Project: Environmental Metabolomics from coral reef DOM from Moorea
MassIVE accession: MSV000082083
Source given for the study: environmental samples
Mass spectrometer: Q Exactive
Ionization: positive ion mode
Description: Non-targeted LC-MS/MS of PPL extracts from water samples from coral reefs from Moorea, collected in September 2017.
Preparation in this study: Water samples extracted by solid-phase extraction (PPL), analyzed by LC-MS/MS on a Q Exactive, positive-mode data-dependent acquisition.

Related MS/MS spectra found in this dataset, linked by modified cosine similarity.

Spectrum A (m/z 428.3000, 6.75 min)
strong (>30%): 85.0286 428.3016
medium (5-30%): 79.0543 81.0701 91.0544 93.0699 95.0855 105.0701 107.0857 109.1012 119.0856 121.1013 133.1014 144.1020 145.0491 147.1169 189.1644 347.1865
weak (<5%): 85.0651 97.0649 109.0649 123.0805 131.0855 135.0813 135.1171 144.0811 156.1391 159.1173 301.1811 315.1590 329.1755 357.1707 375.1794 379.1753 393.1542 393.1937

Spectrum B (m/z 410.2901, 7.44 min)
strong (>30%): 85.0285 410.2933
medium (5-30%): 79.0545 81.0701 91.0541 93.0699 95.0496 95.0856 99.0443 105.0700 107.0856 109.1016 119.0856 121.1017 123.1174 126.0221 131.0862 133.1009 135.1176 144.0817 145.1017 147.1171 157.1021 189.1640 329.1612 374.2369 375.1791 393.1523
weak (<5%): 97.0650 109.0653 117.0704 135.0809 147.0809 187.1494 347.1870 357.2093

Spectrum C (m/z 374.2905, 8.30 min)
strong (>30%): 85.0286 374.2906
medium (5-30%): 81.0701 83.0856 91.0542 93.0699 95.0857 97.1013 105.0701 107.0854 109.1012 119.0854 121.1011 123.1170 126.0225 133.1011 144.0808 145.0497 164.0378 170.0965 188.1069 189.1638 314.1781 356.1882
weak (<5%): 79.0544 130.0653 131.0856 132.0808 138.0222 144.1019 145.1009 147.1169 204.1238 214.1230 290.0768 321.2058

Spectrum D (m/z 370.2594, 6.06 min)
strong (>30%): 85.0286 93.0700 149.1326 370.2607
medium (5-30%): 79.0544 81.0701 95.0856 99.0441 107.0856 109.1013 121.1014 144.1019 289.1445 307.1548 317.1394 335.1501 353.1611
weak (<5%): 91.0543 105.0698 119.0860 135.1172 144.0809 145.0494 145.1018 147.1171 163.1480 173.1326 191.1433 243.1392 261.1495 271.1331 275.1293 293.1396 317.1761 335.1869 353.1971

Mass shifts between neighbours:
A vs B: delta m/z 18.0099, +H2O
B vs C: delta m/z 35.9996, +C3
A vs D: delta m/z 58.0406, +C3H6O

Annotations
B: [M+H]+ of CAR 16:3;O, C23H39NO5 (rule-based lipid annotation).
A: Fragments are those of a acylcarnitine. Mass fits CAR 16:2;O2, C23H41NO6, as [M+H]+.
C: CAR 13:0;O, C20H39NO5, [M+H]+; acylcarnitine by its class-specific fragments. Only the carbons, unsaturation and extra oxygens of the chain are known.
D: acylcarnitine; CAR 13:2;O; C20H35NO5; [M+H]+.
